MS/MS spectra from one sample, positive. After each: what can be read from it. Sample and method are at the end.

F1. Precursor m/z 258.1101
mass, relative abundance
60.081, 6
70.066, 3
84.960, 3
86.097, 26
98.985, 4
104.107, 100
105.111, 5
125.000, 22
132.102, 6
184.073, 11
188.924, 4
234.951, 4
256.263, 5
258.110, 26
Formula only (level 4): C10H21NO4, [M+K]+. Observed at 27 s.
Peaks: 258.110 = C10H21KNO4+ (precursor); 184.073 = C7H15KNO2+; 132.102 = C6H14NO2+; 125.000 = C4H6KO2+; 104.107 = C5H14NO+; 86.097 = C5H12N+; 60.081 = C3H10N+

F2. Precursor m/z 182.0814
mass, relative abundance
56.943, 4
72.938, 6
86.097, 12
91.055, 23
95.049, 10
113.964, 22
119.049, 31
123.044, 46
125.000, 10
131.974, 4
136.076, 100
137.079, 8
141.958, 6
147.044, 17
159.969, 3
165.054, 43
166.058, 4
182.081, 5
Composition C9H12NO3+; not identified further. Class: Carboxylic acids and derivatives. Confidence 1.00. Observed at 21 s.
Peaks: 182.081 = C9H12NO3+ (precursor); 165.054 = C9H9O3+; 147.044 = C9H7O2+; 136.076 = C8H10NO+; 123.044 = C7H7O2+; 119.049 = C8H7O+; 95.049 = C6H7O+; 91.055 = C7H7+

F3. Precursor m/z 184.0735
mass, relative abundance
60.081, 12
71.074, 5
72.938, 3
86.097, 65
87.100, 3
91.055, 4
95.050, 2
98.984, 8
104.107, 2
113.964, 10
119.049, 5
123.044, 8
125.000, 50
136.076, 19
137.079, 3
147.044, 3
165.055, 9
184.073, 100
C5H15NO4P, [M]+: Phosphocholine or an isomer (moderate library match). P(=O)(O)(O)OCC[N+](C)(C)C. Observed at 16 s.
Peaks: 184.073 = C5H15NO4P+ (precursor); 125.000 = C2H6O4P+; 104.107 = C5H14NO+; 98.984 = H4O4P+; 86.097 = C5H12N+; 60.081 = C3H10N+

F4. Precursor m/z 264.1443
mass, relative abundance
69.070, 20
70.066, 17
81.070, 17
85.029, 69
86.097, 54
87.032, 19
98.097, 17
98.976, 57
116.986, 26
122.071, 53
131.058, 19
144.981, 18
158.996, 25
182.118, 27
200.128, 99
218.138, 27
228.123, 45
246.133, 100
Level 3: CAR 4:0;O2 | C11H21NO6 | [M+H]+. Only the carbons, unsaturation and extra oxygens of the chain are known. Observed at 25 s.
Peaks: 246.133 = C11H20NO5+; 228.123 = C11H18NO4+; 218.138 = C10H20NO4+; 200.128 = C10H18NO3+; 182.118 = C10H16NO2+; 98.097 = C6H12N+; 86.097 = C5H12N+; 85.029 = C4H5O2+; 81.070 = C6H9+; 70.066 = C4H8N+; 69.070 = C5H9+

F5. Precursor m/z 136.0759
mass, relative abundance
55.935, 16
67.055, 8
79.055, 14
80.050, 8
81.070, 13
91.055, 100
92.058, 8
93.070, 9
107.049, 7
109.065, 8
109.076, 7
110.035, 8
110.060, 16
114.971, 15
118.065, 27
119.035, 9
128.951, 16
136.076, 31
Composition C8H10NO+; not identified further. Confidence 1.00. Observed at 49 s.
Peaks: 136.076 = C8H10NO+ (precursor); 118.065 = C8H8N+; 110.060 = C6H8NO+; 109.065 = C7H9O+; 107.049 = C7H7O+; 93.070 = C7H9+; 91.055 = C7H7+; 81.070 = C6H9+; 80.050 = C5H6N+; 79.055 = C6H7+; 67.055 = C5H7+

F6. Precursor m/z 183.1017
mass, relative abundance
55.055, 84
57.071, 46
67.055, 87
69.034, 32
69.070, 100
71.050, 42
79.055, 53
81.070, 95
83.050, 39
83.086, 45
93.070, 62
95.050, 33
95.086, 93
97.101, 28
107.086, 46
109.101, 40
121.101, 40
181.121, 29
Formula only (level 4): ion C10H15O3+; adduct uncertain. Observed at 7 s.
Peaks: 121.101 = C9H13+; 109.101 = C8H13+; 107.086 = C8H11+; 97.101 = C7H13+; 95.086 = C7H11+; 95.050 = C6H7O+; 93.070 = C7H9+; 83.086 = C6H11+; 83.050 = C5H7O+; 81.070 = C6H9+; 79.055 = C6H7+; 71.050 = C4H7O+; 69.070 = C5H9+; 69.034 = C4H5O+; 67.055 = C5H7+; 57.071 = C4H9+; 55.055 = C4H7+

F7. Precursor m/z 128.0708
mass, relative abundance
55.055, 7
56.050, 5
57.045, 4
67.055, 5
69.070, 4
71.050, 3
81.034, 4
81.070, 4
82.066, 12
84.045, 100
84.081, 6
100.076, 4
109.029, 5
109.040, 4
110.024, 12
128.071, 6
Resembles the [M+H-H2O]+ spectrum of 5-aminopentanoate (NCCCCC(=O)O, m/z 100.0757); the precursor differs by +CO. (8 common, 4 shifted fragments) That gives C6H10NO2+. The link is tentative. Observed at 11 s.
Peaks: 128.071 = C6H10NO2+ (precursor); 100.076 = C5H10NO+; 84.045 = C4H6NO+; 82.066 = C5H8N+; 56.050 = C3H6N+; 55.055 = C4H7+

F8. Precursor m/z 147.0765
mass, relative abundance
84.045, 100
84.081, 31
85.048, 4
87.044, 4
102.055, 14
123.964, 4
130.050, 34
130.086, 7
Level 2: Glutamine | C5H10N2O3 | [M+H]+ | N=C(O)CCC(N)C(=O)O. Observed at 16 s.
Peaks: 130.050 = C5H8NO3+; 102.055 = C4H8NO2+; 84.045 = C4H6NO+

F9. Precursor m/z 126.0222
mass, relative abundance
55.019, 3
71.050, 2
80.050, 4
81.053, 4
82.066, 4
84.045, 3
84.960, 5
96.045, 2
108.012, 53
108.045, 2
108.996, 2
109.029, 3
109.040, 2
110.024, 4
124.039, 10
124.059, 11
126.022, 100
[M+H]+ of C2H7NO3S: Taurine, NCCS(=O)(=O)O. Confidence 0.94. Observed at 17 s.
Peaks: 126.022 = C2H8NO3S+ (precursor); 108.996 = C2H5O3S+; 108.012 = C2H6NO2S+
Possible structures for C2H7NO3S [M+H]+ (probability): Taurine, NCCS(=O)(=O)O: 0.94; something else: 0.06

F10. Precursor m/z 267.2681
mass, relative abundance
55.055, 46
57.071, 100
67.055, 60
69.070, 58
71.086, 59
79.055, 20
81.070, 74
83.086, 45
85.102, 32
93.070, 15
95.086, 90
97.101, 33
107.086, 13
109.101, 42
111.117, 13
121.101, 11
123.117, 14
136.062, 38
Composition C18H35O+; not identified further. Confidence 1.00. Observed at 4 s.
Peaks: 123.117 = C9H15+; 121.101 = C9H13+; 111.117 = C8H15+; 109.101 = C8H13+; 107.086 = C8H11+; 97.101 = C7H13+; 95.086 = C7H11+; 93.070 = C7H9+; 85.102 = C6H13+; 83.086 = C6H11+; 81.070 = C6H9+; 79.055 = C6H7+; 71.086 = C5H11+; 69.070 = C5H9+; 67.055 = C5H7+; 57.071 = C4H9+; 55.055 = C4H7+

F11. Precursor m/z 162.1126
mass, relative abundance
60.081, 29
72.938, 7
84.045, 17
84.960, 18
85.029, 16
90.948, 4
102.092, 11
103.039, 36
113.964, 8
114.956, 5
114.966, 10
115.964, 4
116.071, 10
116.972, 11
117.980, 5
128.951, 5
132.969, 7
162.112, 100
Composition C7H16NO3+; not identified further. Confidence 0.99. Observed at 26 s.
Peaks: 162.112 = C7H16NO3+ (precursor); 116.071 = C5H10NO2+; 103.039 = C4H7O3+; 102.092 = C5H12NO+; 85.029 = C4H5O2+; 84.045 = C4H6NO+; 60.081 = C3H10N+

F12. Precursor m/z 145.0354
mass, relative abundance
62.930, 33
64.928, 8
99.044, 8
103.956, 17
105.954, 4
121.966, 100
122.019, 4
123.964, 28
No confident match or formula. Observed at 52 s.

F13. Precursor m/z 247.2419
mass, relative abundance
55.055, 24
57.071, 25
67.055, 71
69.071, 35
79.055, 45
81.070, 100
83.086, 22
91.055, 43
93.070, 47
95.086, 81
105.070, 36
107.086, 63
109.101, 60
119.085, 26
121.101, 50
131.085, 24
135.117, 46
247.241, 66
Composition C18H31+; not identified further. Confidence 0.99. Observed at 12 s.
Peaks: 247.241 = C18H31+ (precursor); 135.117 = C10H15+; 121.101 = C9H13+; 119.085 = C9H11+; 109.101 = C8H13+; 107.086 = C8H11+; 105.070 = C8H9+; 95.086 = C7H11+; 93.070 = C7H9+; 91.055 = C7H7+; 83.086 = C6H11+; 81.070 = C6H9+; 79.055 = C6H7+; 69.071 = C5H9+; 67.055 = C5H7+; 57.071 = C4H9+; 55.055 = C4H7+
Possible structures (probability): octadeca-3,6,9,12-tetraene, CCC=CCC=CCC=CCC=CCCCCC as [M+H]+: 0.19; octadeca-7,9,12-trien-6-ol, CCCCCC=CCC=CC=CC(O)CCCCC as [M+H-H2O]+: 0.07; something else: 0.74

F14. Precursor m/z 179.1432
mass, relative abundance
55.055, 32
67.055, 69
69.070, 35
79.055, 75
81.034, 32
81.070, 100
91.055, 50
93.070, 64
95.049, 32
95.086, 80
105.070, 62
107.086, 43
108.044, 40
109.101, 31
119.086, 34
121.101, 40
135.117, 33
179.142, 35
Composition C12H19O+; not identified further. Possibly formed in the source. Confidence 1.00. Observed at 6 s.
Peaks: 179.142 = C12H19O+ (precursor); 135.117 = C10H15+; 121.101 = C9H13+; 119.086 = C9H11+; 109.101 = C8H13+; 107.086 = C8H11+; 105.070 = C8H9+; 95.086 = C7H11+; 95.049 = C6H7O+; 93.070 = C7H9+; 91.055 = C7H7+; 81.070 = C6H9+; 81.034 = C5H5O+; 79.055 = C6H7+; 69.070 = C5H9+; 67.055 = C5H7+; 55.055 = C4H7+

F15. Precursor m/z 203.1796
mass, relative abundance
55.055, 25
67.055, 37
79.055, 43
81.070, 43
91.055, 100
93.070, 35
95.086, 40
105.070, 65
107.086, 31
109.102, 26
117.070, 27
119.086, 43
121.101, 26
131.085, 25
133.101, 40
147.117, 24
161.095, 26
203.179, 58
Level 4: C15H23+. Observed at 8 s.
Peaks: 203.179 = C15H23+ (precursor); 147.117 = C11H15+; 133.101 = C10H13+; 131.085 = C10H11+; 121.101 = C9H13+; 119.086 = C9H11+; 117.070 = C9H9+; 109.102 = C8H13+; 107.086 = C8H11+; 105.070 = C8H9+; 95.086 = C7H11+; 93.070 = C7H9+; 91.055 = C7H7+; 81.070 = C6H9+; 79.055 = C6H7+; 67.055 = C5H7+; 55.055 = C4H7+

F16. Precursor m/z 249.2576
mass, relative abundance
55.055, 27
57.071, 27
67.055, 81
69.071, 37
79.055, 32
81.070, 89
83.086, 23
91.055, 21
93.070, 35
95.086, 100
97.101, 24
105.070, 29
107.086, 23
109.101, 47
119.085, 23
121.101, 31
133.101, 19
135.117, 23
Composition C18H33+; not identified further. Confidence 1.00. Observed at 9 s.
Peaks: 135.117 = C10H15+; 121.101 = C9H13+; 109.101 = C8H13+; 107.086 = C8H11+; 97.101 = C7H13+; 95.086 = C7H11+; 93.070 = C7H9+; 83.086 = C6H11+; 81.070 = C6H9+; 79.055 = C6H7+; 69.071 = C5H9+; 67.055 = C5H7+; 57.071 = C4H9+; 55.055 = C4H7+

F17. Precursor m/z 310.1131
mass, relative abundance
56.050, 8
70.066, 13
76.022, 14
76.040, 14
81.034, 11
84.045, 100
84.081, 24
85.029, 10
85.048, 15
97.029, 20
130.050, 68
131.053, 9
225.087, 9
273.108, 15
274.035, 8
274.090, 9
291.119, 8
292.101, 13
Composition C11H20NO9+; not identified further. Class: Carboxylic acids and derivatives. Confidence 0.98. Observed at 20 s.
Peaks: 130.050 = C5H8NO3+; 97.029 = C5H5O2+; 85.029 = C4H5O2+; 84.081 = C5H10N+; 84.045 = C4H6NO+; 81.034 = C5H5O+; 76.040 = C2H6NO2+; 70.066 = C4H8N+; 56.050 = C3H6N+
Possible structures for C11H19NO9 [M+H]+ (probability): NC(CCC(=O)OC1OC(CO)C(O)C(O)C1O)C(=O)O: 0.13; O=C(O)CCC(NCC(=O)C(O)C(O)C(O)CO)C(=O)O: 0.05; NC(CCC(=O)O)C(=O)OCC(O)C(O)C(O)C(O)C=O: 0.04; NC(CCC(=O)OC(C=O)C(O)C(O)C(O)CO)C(=O)O: 0.03; something else: 0.75

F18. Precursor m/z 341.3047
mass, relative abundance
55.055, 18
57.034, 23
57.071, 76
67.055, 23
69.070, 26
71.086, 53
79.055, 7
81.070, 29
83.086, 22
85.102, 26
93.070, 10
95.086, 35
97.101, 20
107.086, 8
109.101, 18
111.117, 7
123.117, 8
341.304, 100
Composition C21H41O3+; not identified further. Confidence 1.00. Observed at 5 s.
Peaks: 341.304 = C21H41O3+ (precursor); 123.117 = C9H15+; 111.117 = C8H15+; 109.101 = C8H13+; 107.086 = C8H11+; 97.101 = C7H13+; 95.086 = C7H11+; 93.070 = C7H9+; 85.102 = C6H13+; 83.086 = C6H11+; 81.070 = C6H9+; 79.055 = C6H7+; 71.086 = C5H11+; 69.070 = C5H9+; 67.055 = C5H7+; 57.071 = C4H9+; 57.034 = C3H5O+; 55.055 = C4H7+

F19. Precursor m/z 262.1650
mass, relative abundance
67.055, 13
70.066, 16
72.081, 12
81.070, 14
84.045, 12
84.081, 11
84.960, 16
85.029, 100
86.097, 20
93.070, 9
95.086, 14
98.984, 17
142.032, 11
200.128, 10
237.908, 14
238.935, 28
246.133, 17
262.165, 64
[M+H]+ of CAR 5:0;O, C12H23NO5 (rule-based lipid annotation). The places of the oxygens and of any double bond are not determined. Observed at 34 s.
Peaks: 262.165 = C12H24NO5+ (precursor); 246.133 = C11H20NO5+; 200.128 = C10H18NO3+; 95.086 = C7H11+; 93.070 = C7H9+; 86.097 = C5H12N+; 85.029 = C4H5O2+; 84.081 = C5H10N+; 84.045 = C4H6NO+; 81.070 = C6H9+; 72.081 = C4H10N+; 70.066 = C4H8N+; 67.055 = C5H7+

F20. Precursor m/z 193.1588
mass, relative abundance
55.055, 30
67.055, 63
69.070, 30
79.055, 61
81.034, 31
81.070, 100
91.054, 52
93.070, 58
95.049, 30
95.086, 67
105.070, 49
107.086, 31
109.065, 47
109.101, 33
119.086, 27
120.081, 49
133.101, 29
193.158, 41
Ion C13H21O+; neutral C13H20O, RDBE 4; structure open. Observed at 4 s.
Peaks: 193.158 = C13H21O+ (precursor); 133.101 = C10H13+; 119.086 = C9H11+; 109.101 = C8H13+; 109.065 = C7H9O+; 107.086 = C8H11+; 105.070 = C8H9+; 95.086 = C7H11+; 95.049 = C6H7O+; 93.070 = C7H9+; 91.054 = C7H7+; 81.070 = C6H9+; 81.034 = C5H5O+; 79.055 = C6H7+; 69.070 = C5H9+; 67.055 = C5H7+; 55.055 = C4H7+

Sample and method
MS platform: Q Exactive Plus
Preparation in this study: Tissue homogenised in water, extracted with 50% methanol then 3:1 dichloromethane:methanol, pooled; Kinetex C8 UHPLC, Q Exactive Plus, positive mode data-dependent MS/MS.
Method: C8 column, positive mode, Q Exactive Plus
Run type: pooled QC
Study: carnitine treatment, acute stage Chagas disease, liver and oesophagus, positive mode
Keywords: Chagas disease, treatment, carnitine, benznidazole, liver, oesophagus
